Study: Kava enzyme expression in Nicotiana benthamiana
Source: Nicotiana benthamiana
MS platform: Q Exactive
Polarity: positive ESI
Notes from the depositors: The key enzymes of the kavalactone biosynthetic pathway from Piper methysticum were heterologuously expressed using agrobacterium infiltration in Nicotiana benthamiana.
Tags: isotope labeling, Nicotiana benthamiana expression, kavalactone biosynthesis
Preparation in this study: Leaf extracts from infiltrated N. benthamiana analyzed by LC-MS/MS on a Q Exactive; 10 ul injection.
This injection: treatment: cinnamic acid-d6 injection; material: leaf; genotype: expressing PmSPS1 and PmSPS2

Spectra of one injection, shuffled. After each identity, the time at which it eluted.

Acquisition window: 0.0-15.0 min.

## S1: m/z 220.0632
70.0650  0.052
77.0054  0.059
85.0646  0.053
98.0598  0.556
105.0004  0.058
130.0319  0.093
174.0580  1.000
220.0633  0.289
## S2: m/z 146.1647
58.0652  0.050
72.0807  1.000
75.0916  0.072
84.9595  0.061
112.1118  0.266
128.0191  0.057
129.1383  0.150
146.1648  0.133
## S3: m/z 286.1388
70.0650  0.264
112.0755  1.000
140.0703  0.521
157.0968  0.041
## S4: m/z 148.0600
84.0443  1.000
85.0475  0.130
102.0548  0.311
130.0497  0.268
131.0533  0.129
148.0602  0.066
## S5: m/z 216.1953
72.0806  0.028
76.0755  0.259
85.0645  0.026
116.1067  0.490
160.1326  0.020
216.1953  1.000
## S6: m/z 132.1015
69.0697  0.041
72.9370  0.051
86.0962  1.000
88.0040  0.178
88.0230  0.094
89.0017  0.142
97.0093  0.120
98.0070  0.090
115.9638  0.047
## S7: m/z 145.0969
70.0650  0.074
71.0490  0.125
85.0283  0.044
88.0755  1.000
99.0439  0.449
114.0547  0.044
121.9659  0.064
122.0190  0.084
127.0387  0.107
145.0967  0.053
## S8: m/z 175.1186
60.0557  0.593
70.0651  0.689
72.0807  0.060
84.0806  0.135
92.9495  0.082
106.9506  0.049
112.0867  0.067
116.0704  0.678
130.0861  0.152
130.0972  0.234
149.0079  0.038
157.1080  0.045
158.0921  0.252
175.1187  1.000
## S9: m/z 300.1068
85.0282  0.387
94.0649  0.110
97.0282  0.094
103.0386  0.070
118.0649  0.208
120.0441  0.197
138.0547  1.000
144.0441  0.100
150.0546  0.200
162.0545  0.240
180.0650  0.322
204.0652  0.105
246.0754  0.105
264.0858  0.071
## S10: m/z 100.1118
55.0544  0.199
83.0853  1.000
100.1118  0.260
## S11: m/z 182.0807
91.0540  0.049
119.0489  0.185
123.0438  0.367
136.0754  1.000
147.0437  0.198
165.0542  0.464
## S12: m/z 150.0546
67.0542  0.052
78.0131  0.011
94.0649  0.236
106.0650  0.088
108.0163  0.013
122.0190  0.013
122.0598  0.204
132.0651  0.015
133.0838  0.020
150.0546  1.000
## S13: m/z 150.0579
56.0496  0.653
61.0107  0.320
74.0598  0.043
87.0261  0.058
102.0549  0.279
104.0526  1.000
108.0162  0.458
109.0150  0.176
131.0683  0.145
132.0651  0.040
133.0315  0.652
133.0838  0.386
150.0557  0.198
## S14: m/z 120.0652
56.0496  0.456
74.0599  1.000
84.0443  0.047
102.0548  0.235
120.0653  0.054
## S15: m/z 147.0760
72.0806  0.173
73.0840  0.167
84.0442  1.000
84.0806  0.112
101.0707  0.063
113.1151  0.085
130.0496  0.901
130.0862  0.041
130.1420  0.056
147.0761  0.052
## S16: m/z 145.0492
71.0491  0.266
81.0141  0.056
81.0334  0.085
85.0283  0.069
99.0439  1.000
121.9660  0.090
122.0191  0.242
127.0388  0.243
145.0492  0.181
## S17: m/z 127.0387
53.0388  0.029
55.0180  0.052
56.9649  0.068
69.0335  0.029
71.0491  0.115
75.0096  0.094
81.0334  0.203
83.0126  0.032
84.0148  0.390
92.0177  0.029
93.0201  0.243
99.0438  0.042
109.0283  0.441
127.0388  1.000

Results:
S1 (220.0632): Level 3: related to the [M+H]+ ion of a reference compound, CC12CCC(=O)N1C(C(=O)O)CS2, with +H2O (+18.0106 Da). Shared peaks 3, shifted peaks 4. That gives C8H14NO4S+. The formula is firmer than the structure. Elutes at 2.1 min.
Peaks: 220.0633: precursor; 174.0580: C7H12NO2S+; 105.0004: C3H5O2S+; 98.0598: C5H8NO+; 77.0054: C2H5OS+; 70.0650: C4H8N+
S2 (146.1647): C7H19N3, seen as [M+H]+. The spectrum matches spermidine, NCCCCNCCCN (MSI level 2). Class: Organic nitrogen compounds > Organonitrogen compounds. Elutes at 0.8 min.
Peaks: 146.1648: precursor; 129.1383: C7H17N2+; 75.0916: C3H11N2+; 72.0807: C4H10N+; 58.0652: C3H8N+
S3 (286.1388): C12H20N3O5+; most likely C12H19N3O5 as [M+H]+. No structure assigned. Class: Carboxylic acids and derivatives. Elutes at 1.8 min.
Ranked candidates for C12H19N3O5 [M+H]+: CC(=O)N1CCCC1C(=O)NC(CCC(N)=O)C(=O)O (in silico) 15%; not listed 85%
Peaks: 157.0968: C7H13N2O2+; 140.0703: C7H10NO2+; 112.0755: C6H10NO+; 70.0650: C4H8N+
S4 (148.0600): Putatively glutamic acid (C5H9NO4, [M+H]+): NC(CCC(=O)O)C(=O)O No standard was run, so an isomer is possible. Compound class: Organic acids and derivatives / Carboxylic acids and derivatives. Elutes at 1.4 min.
Peaks: 148.0602: precursor; 130.0497: C5H8NO3+; 102.0548: C4H8NO2+; 84.0443: C4H6NO+
S5 (216.1953): Level 3: related to the [M+H]+ ion of 4-Hydroxy-1-(2-hydroxyethyl)-2,2,6,6-tetramethylpiperidine, CC1(C)CC(O)CC(C)(C)N1CCO, with +CH2 (+14.0157 Da). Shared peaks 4, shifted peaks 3. That gives C12H25NO2 ([M+H]+). The formula is firmer than the structure. Elutes at 1.9 min.
Peaks: 216.1953: precursor; 116.1067: C6H14NO+; 85.0645: C5H9O+; 76.0755: C3H10NO+; 72.0806: C4H10N+
S6 (132.1015): C6H14NO2+; most likely C6H13NO2 as [M+H]+. No structure assigned. Class: Carboxylic acids and derivatives. Elutes at 2.1 min.
Ranked candidates for C6H13NO2 [M+H]+: Leucine, CC(C)CC(N)C(=O)O 13%; Isoleucine, CCC(C)C(N)C(=O)O 6%; Norleucine, CCCCC(N)C(=O)O 4%; not listed 77%
Peaks: 86.0962: C5H12N+; 69.0697: C5H9+
S7 (145.0969): C6H13N2O2+; most likely C6H12N2O2 as [M+H]+. No structure assigned. Elutes at 2.0 min.
Ranked candidates for C6H12N2O2 [M+H]+: N-methylmorpholine-4-carboxamide, CNC(=O)N1CCOCC1 47%; not listed 53%
Peaks: 145.0967: precursor; 114.0547: C5H8NO2+; 99.0439: C5H7O2+; 88.0755: C4H10NO+; 85.0283: C4H5O2+; 71.0490: C4H7O+; 70.0650: C4H8N+
S8 (175.1186): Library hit: Arginine; C6H14N4O2; [M+H]+; NC(N)=NCCCC(N)C(=O)O. Stereochemistry is not determined. Compound class: Organic acids and derivatives > Carboxylic acids and derivatives. Elutes at 0.8 min.
Peaks: 175.1187: precursor; 158.0921: C6H12N3O2+; 157.1080: C6H13N4O+; 130.0972: C5H12N3O+; 116.0704: C5H10NO2+; 112.0867: C5H10N3+; 72.0807: C4H10N+; 70.0651: C4H8N+
S9 (300.1068): [M+H]+ of C13H17NO7. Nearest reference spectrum N-(4-carboxyphenyl)hexopyranosylamine, O=C(O)c1ccc(NC2OC(CO)C(O)C(O)C2O)cc1; the fit is partial, so an isomer is as likely. Class: Benzene and substituted derivatives. Elutes at 1.6 min.
Peaks: 246.0754: C13H12NO4+; 204.0652: C11H10NO3+; 180.0650: C9H10NO3+; 162.0545: C9H8NO2+; 150.0546: C8H8NO2+; 144.0441: C9H6NO+; 138.0547: C7H8NO2+; 120.0441: C7H6NO+; 118.0649: C8H8N+; 85.0282: C4H5O2+
S10 (100.1118): The ion is C6H14N+. Elutes at 1.8 min.
Peaks: 100.1118: precursor; 83.0853: C6H11+; 55.0544: C4H7+
S11 (182.0807): Neutral formula C9H11NO3 ([M+H]+); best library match Tyrosine, SMILES NC(Cc1ccc(O)cc1)C(=O)O. Belongs to Carboxylic acids and derivatives. Elutes at 1.3 min.
Peaks: 165.0542: C9H9O3+; 147.0437: C9H7O2+; 136.0754: C8H10NO+; 123.0438: C7H7O2+; 119.0489: C8H7O+; 91.0540: C7H7+
S12 (150.0546): The ion is C8H8NO2+. Class: Pyridines and derivatives. Elutes at 1.6 min.
Peaks: 150.0546: precursor; 122.0598: C7H8NO+; 106.0650: C7H8N+; 94.0649: C6H8N+; 67.0542: C5H7+
S13 (150.0579): [M+H]+ of C5H11NO2S. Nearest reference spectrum Methionine, CSCCC(N)C(=O)O; the fit is partial, so an isomer is as likely. Class: Carboxylic acids and derivatives. Elutes at 1.2 min.
Peaks: 133.0315: C5H9O2S+; 104.0526: C4H10NS+; 102.0549: C4H8NO2+; 87.0261: C4H7S+; 74.0598: C3H8NO+; 61.0107: C2H5S+; 56.0496: C3H6N+
S14 (120.0652): C4H10NO3+; most likely C4H9NO3 as [M+H]+. No structure assigned. Class: Carboxylic acids and derivatives. Elutes at 0.9 min.
Ranked candidates for C4H9NO3 [M+H]+: threonine, CC(O)C(N)C(=O)O 16%; not listed 84%
Peaks: 120.0653: precursor; 102.0548: C4H8NO2+; 84.0443: C4H6NO+; 74.0599: C3H8NO+; 56.0496: C3H6N+
S15 (147.0760): Glutamine, C5H10N2O3, [M+H]+, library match (level 2). SMILES N=C(O)CCC(N)C(=O)O Regioisomers cannot be ruled out by MS2. Class: Organic acids and derivatives / Carboxylic acids and derivatives. Elutes at 0.9 min.
Peaks: 147.0761: precursor; 130.0496: C5H8NO3+; 101.0707: C4H9N2O+; 84.0442: C4H6NO+
S16 (145.0492): The ion is C6H9O4+. Elutes at 0.2 min.
Peaks: 145.0492: precursor; 127.0388: C6H7O3+; 99.0439: C5H7O2+; 85.0283: C4H5O2+; 81.0334: C5H5O+; 71.0491: C4H7O+
S17 (127.0387): The ion is C6H7O3+. Elutes at 0.7 min.
Peaks: 127.0388: precursor; 109.0283: C6H5O2+; 99.0438: C5H7O2+; 83.0126: C4H3O2+; 81.0334: C5H5O+; 71.0491: C4H7O+; 69.0335: C4H5O+; 55.0180: C3H3O+; 53.0388: C4H5+
